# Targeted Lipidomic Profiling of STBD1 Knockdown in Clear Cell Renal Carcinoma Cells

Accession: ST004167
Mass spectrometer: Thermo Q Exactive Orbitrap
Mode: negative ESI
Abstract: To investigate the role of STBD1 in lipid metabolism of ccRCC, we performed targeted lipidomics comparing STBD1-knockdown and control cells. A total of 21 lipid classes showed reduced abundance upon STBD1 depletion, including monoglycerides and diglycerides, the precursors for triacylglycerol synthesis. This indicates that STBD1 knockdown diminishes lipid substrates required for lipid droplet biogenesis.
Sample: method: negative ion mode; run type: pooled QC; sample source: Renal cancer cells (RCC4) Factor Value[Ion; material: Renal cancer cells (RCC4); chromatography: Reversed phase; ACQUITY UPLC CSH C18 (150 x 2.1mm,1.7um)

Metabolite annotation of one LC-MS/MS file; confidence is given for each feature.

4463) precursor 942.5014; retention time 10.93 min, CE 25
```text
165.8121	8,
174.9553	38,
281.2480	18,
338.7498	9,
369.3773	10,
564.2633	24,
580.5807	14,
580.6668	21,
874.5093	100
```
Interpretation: No annotation.

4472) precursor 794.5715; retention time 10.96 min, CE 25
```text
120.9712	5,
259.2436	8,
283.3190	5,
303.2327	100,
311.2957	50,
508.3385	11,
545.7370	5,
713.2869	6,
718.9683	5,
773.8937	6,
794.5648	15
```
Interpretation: Ion formula C45H81NO8P-; adduct and structure open. Class: Glycerophospholipids.
Peaks: 259.2436: C19H31-; 303.2327: C20H31O2-; 311.2957: C20H39O2-; 794.5648: C45H81NO8P- precursor

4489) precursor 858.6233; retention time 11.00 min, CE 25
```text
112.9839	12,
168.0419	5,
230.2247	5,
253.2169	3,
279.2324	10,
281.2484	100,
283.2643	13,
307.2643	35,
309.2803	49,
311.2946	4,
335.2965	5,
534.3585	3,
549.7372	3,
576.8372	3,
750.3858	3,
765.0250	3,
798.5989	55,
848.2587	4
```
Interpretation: Level 3: PC 18:1_20:1 | C46H88NO8P | [M+HCOO]-. Double-bond positions are not determined.
Peaks: 279.2324: C18H31O2-; 281.2484: C18H33O2-; 283.2643: C18H35O2-; 307.2643: C20H35O2-; 309.2803: C20H37O2-; 311.2946: C20H39O2-

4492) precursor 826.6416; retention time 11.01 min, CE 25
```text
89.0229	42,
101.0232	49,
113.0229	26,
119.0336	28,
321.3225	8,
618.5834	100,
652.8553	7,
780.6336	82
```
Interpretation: Ion formula C47H88NO10-; adduct and structure open.
Peaks: 618.5834: C40H76NO3-; 780.6336: C46H86NO8- loss of CH2O2

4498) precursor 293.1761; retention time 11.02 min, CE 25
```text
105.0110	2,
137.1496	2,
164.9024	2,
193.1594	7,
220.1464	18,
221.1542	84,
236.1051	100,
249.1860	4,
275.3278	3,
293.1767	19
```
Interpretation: Ion formula C17H25O4-; adduct and structure open.
Peaks: 193.1594: C13H21O-; 220.1464: C14H20O2-•; 221.1542: C14H21O2- loss of C3H4O2; 236.1051: C13H16O4-•; 293.1767: C17H25O4- precursor

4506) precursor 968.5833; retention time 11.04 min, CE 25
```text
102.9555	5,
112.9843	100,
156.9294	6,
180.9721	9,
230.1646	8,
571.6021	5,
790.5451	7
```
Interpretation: Unassigned.

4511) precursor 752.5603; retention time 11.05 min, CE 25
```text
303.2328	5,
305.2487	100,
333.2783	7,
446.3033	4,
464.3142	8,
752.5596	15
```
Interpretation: C43H79NO7P-; most likely C43H80NO7P as [M-H]-. No structure assigned. Class: Glycerophospholipids.
Peaks: 303.2328: C20H31O2-; 305.2487: C20H33O2-; 464.3142: C23H47NO6P-; 752.5596: C43H79NO7P- precursor

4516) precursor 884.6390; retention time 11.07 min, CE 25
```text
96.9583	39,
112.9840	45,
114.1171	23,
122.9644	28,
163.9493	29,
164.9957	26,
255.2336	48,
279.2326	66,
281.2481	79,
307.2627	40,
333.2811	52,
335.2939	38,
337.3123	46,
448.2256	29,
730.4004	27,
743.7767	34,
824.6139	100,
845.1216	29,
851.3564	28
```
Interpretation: PC 40:3, C48H90NO8P, [M+HCOO]-; phosphatidylcholine by its class-specific fragments.
Peaks: 164.9957: C4H6O5P-; 255.2336: C16H31O2-; 279.2326: C18H31O2-; 281.2481: C18H33O2-; 448.2256: C24H35NO5P-

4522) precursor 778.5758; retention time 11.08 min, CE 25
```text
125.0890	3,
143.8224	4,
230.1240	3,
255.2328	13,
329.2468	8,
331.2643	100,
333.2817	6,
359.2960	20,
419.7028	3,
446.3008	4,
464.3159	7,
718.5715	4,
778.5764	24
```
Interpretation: [M-H]- of PE O-40:5, C45H82NO7P.
Peaks: 255.2328: C16H31O2-; 331.2643: C22H35O2-; 359.2960: C24H39O2-; 464.3159: C23H47NO6P-; 778.5764: C45H81NO7P- precursor

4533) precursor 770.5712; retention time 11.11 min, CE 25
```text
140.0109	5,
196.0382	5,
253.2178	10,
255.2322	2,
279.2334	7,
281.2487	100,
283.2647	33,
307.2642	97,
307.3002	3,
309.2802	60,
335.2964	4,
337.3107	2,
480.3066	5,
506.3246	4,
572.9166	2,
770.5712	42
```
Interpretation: PE 38:2, C43H82NO8P, [M-H]-; phosphatidylethanolamine by its class-specific fragments.
Peaks: 140.0109: C2H7NO4P-; 196.0382: C5H11NO5P-; 253.2178: C16H29O2-; 279.2334: C18H31O2-; 281.2487: C18H33O2-; 283.2647: C18H35O2-; 307.2642: C20H35O2-; 309.2802: C20H37O2-; 770.5712: C43H81NO8P- precursor

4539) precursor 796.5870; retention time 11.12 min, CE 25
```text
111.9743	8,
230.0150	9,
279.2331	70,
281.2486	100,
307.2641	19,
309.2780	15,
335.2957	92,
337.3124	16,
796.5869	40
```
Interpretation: C45H83NO8P-; most likely C45H84NO8P as [M-H]-. No structure assigned. Class: Glycerophospholipids.
Peaks: 279.2331: C18H31O2-; 281.2486: C18H33O2-; 307.2641: C20H35O2-; 335.2957: C22H39O2-; 796.5869: C45H83NO8P- precursor

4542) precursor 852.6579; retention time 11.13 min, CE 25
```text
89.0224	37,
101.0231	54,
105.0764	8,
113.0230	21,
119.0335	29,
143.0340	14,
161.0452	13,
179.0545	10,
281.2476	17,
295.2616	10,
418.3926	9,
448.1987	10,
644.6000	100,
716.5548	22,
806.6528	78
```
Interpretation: Ion formula C49H90NO10-; adduct and structure open. Class: Sphingolipids.
Peaks: 143.0340: C6H7O4-; 161.0452: C6H9O5-; 281.2476: C18H33O2-; 644.6000: C42H78NO3-; 806.6528: C48H88NO8- loss of CH2O2

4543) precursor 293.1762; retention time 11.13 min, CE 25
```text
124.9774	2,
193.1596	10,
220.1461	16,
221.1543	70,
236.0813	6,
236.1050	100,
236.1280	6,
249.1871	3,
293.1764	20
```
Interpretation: C17H25O4-; most likely C17H26O4 as [M-H]-. No structure assigned.
Ranked candidates for C17H26O4 [M-H]-: 0.36 CC(C)(C)C1=CC(O)(CCC(=O)O)C=C(C(C)(C)C)C1=O; 0.04 CCOC(=O)C1=CC(O)(C(C)(C)C)C(=O)C(C(C)(C)C)=C1; 0.04 (3,5-ditert-butyl-4-hydroxyphenyl) 3-hydroxypropanoate, CC(C)(C)c1cc(OC(=O)CCO)cc(C(C)(C)C)c1O; 0.56 other
Peaks: 193.1596: C13H21O-; 220.1461: C14H20O2-•; 221.1543: C14H21O2- loss of C3H4O2; 236.1050: C13H16O4-•; 293.1764: C17H25O4- precursor

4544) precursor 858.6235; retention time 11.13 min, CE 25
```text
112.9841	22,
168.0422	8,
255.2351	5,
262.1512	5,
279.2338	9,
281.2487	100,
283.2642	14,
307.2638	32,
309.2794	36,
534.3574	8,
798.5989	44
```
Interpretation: [M+HCOO]- of PC 38:2, C46H88NO8P (rule-based lipid annotation).
Peaks: 168.0422: C4H11NO4P-; 279.2338: C18H31O2-; 281.2487: C18H33O2-; 283.2642: C18H35O2-; 307.2638: C20H35O2-; 309.2794: C20H37O2-; 534.3574: C27H53NO7P-

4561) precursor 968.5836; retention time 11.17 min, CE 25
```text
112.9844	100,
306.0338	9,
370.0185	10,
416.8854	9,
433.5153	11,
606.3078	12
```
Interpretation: Unassigned.

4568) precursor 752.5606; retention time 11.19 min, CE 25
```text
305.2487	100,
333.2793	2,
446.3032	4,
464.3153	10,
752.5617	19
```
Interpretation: Ion formula C43H79NO7P-; adduct and structure open. Class: Glycerophospholipids.
Peaks: 305.2487: C20H33O2-; 464.3153: C23H47NO6P-; 752.5617: C43H79NO7P- precursor

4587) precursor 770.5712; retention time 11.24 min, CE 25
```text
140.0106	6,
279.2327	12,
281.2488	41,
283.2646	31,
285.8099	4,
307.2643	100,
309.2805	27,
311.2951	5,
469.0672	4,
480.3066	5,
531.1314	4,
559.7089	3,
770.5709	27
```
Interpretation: PE 38:2, C43H82NO8P, [M-H]-; phosphatidylethanolamine by its class-specific fragments.
Peaks: 279.2327: C18H31O2-; 281.2488: C18H33O2-; 283.2646: C18H35O2-; 307.2643: C20H35O2-; 309.2805: C20H37O2-; 311.2951: C20H39O2-; 770.5709: C43H81NO8P- precursor

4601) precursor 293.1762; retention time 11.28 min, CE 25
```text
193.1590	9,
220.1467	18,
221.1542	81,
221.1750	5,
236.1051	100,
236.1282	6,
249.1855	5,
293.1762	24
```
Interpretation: Ion formula C17H25O4-; adduct and structure open.
Peaks: 193.1590: C13H21O-; 220.1467: C14H20O2-•; 221.1542: C14H21O2- loss of C3H4O2; 236.1051: C13H16O4-•; 249.1855: C16H25O2- loss of CO2; 293.1762: C17H25O4- precursor
